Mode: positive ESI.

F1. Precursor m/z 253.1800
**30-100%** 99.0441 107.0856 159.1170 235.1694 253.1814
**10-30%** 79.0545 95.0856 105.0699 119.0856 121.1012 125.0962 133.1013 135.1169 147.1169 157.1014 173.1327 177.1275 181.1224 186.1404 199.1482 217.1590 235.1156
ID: Composition C15H25O3+; not identified further. Eluted at 452 s.
Peak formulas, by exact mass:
253.1814 = C15H25O3+ (precursor)
235.1694 = C15H23O2+ (H2O lost)
217.1590 = C15H21O+ (2 H2O lost)
199.1482 = C15H19+ (3 H2O lost)
186.1404 = C14H18+•
181.1224 = C11H17O2+ (C4H8O lost)
177.1275 = C12H17O+ (C3H8O2 lost)
173.1327 = C13H17+ (C2H8O3 lost)
159.1170 = C12H15+ (C3H10O3 lost)
157.1014 = C12H13+ (C3H12O3 lost)
147.1169 = C11H15+
135.1169 = C10H15+
133.1013 = C10H13+
125.0962 = C8H13O+
119.0856 = C9H11+
107.0856 = C8H11+
105.0699 = C8H9+
99.0441 = C5H7O2+
95.0856 = C7H11+
79.0545 = C6H7+

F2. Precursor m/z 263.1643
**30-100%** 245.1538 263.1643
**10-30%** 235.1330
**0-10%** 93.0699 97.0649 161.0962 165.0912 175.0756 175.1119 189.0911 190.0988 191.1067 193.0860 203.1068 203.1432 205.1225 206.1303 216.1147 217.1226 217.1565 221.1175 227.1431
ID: Composition C16H23O3+; not identified further. Eluted at 453 s.
Peak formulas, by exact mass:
263.1643 = C16H23O3+ (precursor)
245.1538 = C16H21O2+ (H2O lost)
235.1330 = C14H19O3+ (C2H4 lost)
227.1431 = C16H19O+ (2 H2O lost)
221.1175 = C13H17O3+ (C3H6 lost)
217.1226 = C14H17O2+ (C2H6O lost)
216.1147 = C14H16O2+•
206.1303 = C13H18O2+•
205.1225 = C13H17O2+ (C3H6O lost)
203.1432 = C14H19O+ (C2H4O2 lost)
203.1068 = C13H15O2+ (C3H8O lost)
193.0860 = C11H13O3+ (C5H10 lost)
191.1067 = C12H15O2+ (C4H8O lost)
190.0988 = C12H14O2+•
189.0911 = C12H13O2+ (C4H10O lost)
175.1119 = C12H15O+ (C4H8O2 lost)
175.0756 = C11H11O2+ (C5H12O lost)
165.0912 = C10H13O2+ (C6H10O lost)
161.0962 = C11H13O+
97.0649 = C6H9O+
93.0699 = C7H9+

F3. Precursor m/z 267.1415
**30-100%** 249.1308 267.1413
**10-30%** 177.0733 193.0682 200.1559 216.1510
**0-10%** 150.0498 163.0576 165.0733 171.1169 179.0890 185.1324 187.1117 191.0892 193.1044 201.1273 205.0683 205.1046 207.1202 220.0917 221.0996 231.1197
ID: Composition C15H23O2S+; not identified further. Eluted at 454 s.
Peak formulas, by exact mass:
267.1413 = C15H23O2S+ (precursor)
249.1308 = C15H21OS+ (H2O lost)
221.0996 = C13H17OS+ (C2H6O lost)
216.1510 = C15H20O+•
200.1559 = C15H20+•
193.1044 = C12H17S+ (C3H6O2 lost)
193.0682 = C11H13OS+ (C4H10O lost)
191.0892 = C12H15S+ (C3H8O2 lost)
179.0890 = C11H15S+ (C4H8O2 lost)
177.0733 = C11H13S+ (C4H10O2 lost)
171.1169 = C13H15+ (C2H8O2S lost)
165.0733 = C10H13S+

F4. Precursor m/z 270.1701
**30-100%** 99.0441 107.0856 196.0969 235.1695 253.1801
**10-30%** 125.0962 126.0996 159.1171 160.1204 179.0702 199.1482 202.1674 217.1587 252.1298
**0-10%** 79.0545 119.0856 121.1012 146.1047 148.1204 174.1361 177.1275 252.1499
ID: Composition C14H24NO4+; not identified further. Eluted at 455 s.
Peak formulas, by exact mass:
196.0969 = C10H14NO3+ (C4H10O lost)
177.1275 = C12H17O+ (C2H7NO3 lost)
159.1171 = C12H15+
125.0962 = C8H13O+
119.0856 = C9H11+
107.0856 = C8H11+
99.0441 = C5H7O2+
79.0545 = C6H7+

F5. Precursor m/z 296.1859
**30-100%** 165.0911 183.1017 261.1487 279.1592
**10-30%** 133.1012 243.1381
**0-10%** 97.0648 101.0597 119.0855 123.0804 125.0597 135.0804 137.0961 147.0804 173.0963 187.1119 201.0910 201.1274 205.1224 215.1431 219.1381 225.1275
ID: Ion C16H26NO4+, likely [M+NH4]+ of C16H22O4; structure open. Eluted at 456 s.
Peak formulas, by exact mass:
279.1592 = C16H23O4+ (NH3 lost)
261.1487 = C16H21O3+ (H2O + NH3 lost)
243.1381 = C16H19O2+ (2 H2O + NH3 lost)
225.1275 = C16H17O+ (H9NO3 lost)
219.1381 = C14H19O2+ (C2H7NO2 lost)
215.1431 = C15H19O+ (CH7NO3 lost)
201.1274 = C14H17O+ (C2H9NO3 lost)
201.0910 = C13H13O2+ (C3H13NO2 lost)
183.1017 = C10H15O3+
165.0911 = C10H13O2+
147.0804 = C10H11O+
133.1012 = C10H13+
125.0597 = C7H9O2+
101.0597 = C5H9O2+

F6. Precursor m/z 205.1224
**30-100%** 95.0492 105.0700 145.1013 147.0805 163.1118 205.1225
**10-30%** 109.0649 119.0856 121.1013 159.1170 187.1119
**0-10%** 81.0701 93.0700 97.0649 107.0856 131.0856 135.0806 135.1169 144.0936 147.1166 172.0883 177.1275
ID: Composition C13H17O2+; not identified further. Eluted at 458 s.
Peak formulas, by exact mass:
205.1225 = C13H17O2+ (precursor)
187.1119 = C13H15O+ (H2O lost)
177.1275 = C12H17O+ (CO lost)
163.1118 = C11H15O+ (C2H2O lost)
159.1170 = C12H15+ (CH2O2 lost)
147.0805 = C10H11O+ (C3H6O lost)
145.1013 = C11H13+ (C2H4O2 lost)
135.1169 = C10H15+ (C3H2O2 lost)
135.0806 = C9H11O+ (C4H6O lost)
119.0856 = C9H11+ (C4H6O2 lost)
109.0649 = C7H9O+ (C6H8O lost)
107.0856 = C8H11+ (C5H6O2 lost)
105.0700 = C8H9+
97.0649 = C6H9O+
95.0492 = C6H7O+
81.0701 = C6H9+

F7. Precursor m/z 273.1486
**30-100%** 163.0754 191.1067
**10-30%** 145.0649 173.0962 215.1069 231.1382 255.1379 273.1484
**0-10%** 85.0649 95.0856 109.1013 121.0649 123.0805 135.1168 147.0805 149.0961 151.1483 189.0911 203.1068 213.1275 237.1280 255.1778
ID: Composition C17H21O3+; not identified further. Eluted at 458 s.
Peak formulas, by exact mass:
273.1484 = C17H21O3+ (precursor)
255.1379 = C17H19O2+ (H2O lost)
231.1382 = C15H19O2+ (C2H2O lost)
215.1069 = C14H15O2+ (C3H6O lost)
213.1275 = C15H17O+ (C2H4O2 lost)
191.1067 = C12H15O2+ (C5H6O lost)
189.0911 = C12H13O2+ (C5H8O lost)
173.0962 = C12H13O+
163.0754 = C10H11O2+
149.0961 = C10H13O+
147.0805 = C10H11O+
145.0649 = C10H9O+

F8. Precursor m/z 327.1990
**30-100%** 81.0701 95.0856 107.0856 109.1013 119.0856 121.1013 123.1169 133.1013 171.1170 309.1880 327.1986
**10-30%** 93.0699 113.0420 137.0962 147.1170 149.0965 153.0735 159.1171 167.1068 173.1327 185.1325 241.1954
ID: Tentative composition C18H31O3S+. Eluted at 461 s.
Peak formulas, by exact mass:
327.1986 = C18H31O3S+ (precursor)
309.1880 = C18H29O2S+ (H2O lost)
241.1954 = C18H25+ (H6O3S lost)
173.1327 = C13H17+
171.1170 = C13H15+
167.1068 = C10H15O2+
159.1171 = C12H15+
153.0735 = C9H13S+
149.0965 = C10H13O+
147.1170 = C11H15+
137.0962 = C9H13O+
133.1013 = C10H13+
123.1169 = C9H15+
119.0856 = C9H11+
113.0420 = C6H9S+
109.1013 = C8H13+
107.0856 = C8H11+
95.0856 = C7H11+
93.0699 = C7H9+
81.0701 = C6H9+

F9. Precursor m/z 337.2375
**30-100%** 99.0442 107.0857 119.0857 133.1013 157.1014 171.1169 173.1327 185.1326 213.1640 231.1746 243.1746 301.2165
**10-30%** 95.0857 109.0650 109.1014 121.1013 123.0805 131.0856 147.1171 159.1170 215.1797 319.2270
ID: Composition C20H33O4+; not identified further. Eluted at 462 s.
Peak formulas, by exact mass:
319.2270 = C20H31O3+ (H2O lost)
301.2165 = C20H29O2+ (2 H2O lost)
243.1746 = C17H23O+ (C3H10O3 lost)
231.1746 = C16H23O+
215.1797 = C16H23+
185.1326 = C14H17+
173.1327 = C13H17+
171.1169 = C13H15+
159.1170 = C12H15+
157.1014 = C12H13+
147.1171 = C11H15+
133.1013 = C10H13+
131.0856 = C10H11+
119.0857 = C9H11+
109.1014 = C8H13+
109.0650 = C7H9O+
107.0857 = C8H11+
99.0442 = C5H7O2+
95.0857 = C7H11+

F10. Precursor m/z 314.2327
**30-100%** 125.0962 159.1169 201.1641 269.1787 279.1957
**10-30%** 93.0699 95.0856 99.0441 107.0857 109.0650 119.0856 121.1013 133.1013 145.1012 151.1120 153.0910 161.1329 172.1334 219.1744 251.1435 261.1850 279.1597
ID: Composition C17H32NO4+; not identified further. Eluted at 463 s.
Peak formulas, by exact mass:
279.1957 = C17H27O3+ (H2O + NH3 lost)
261.1850 = C17H25O2+ (2 H2O + NH3 lost)
219.1744 = C15H23O+ (C2H9NO3 lost)
201.1641 = C15H21+
172.1334 = C9H18NO2+
161.1329 = C12H17+
159.1169 = C12H15+
153.0910 = C9H13O2+
151.1120 = C10H15O+
145.1012 = C11H13+
133.1013 = C10H13+
125.0962 = C8H13O+
119.0856 = C9H11+
109.0650 = C7H9O+
107.0857 = C8H11+
99.0441 = C5H7O2+
95.0856 = C7H11+
93.0699 = C7H9+

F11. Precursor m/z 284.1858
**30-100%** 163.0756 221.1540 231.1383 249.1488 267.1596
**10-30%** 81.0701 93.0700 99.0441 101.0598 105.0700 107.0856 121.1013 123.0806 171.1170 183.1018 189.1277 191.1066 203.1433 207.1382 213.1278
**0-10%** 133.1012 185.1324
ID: Ion C15H26NO4+, likely [M+NH4]+ of C15H22O4; structure open. Eluted at 464 s.
Peak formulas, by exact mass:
267.1596 = C15H23O4+ (NH3 lost)
249.1488 = C15H21O3+ (H2O + NH3 lost)
231.1383 = C15H19O2+ (2 H2O + NH3 lost)
221.1540 = C14H21O2+ (CH5NO2 lost)
213.1278 = C15H17O+ (H9NO3 lost)
207.1382 = C13H19O2+ (C2H7NO2 lost)
203.1433 = C14H19O+ (CH7NO3 lost)
191.1066 = C12H15O2+ (C3H11NO2 lost)
189.1277 = C13H17O+ (C2H9NO3 lost)
185.1324 = C14H17+ (CH9NO4 lost)
183.1018 = C10H15O3+
171.1170 = C13H15+
133.1012 = C10H13+
107.0856 = C8H11+
105.0700 = C8H9+
101.0598 = C5H9O2+
99.0441 = C5H7O2+
93.0700 = C7H9+
81.0701 = C6H9+

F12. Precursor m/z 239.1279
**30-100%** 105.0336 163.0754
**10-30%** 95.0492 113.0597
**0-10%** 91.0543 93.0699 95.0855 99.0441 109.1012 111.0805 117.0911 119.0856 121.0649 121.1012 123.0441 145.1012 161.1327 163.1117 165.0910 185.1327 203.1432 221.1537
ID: Ion C13H19O4+, likely [M+H]+ of C13H18O4; structure open. Class: Benzene and substituted derivatives. Eluted at 465 s.
Peak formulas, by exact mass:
163.0754 = C10H11O2+ (C3H8O2 lost)
113.0597 = C6H9O2+
105.0336 = C7H5O+
95.0492 = C6H7O+

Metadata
Source given for the study: environmental samples
MS platform: Q Exactive
Study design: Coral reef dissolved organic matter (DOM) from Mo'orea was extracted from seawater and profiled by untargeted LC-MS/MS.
Material: seawater DOM (PPL extract)
Setting: coral reef, Mo'orea
Method: Q Exactive LC-MS/MS, PPL extract
Title: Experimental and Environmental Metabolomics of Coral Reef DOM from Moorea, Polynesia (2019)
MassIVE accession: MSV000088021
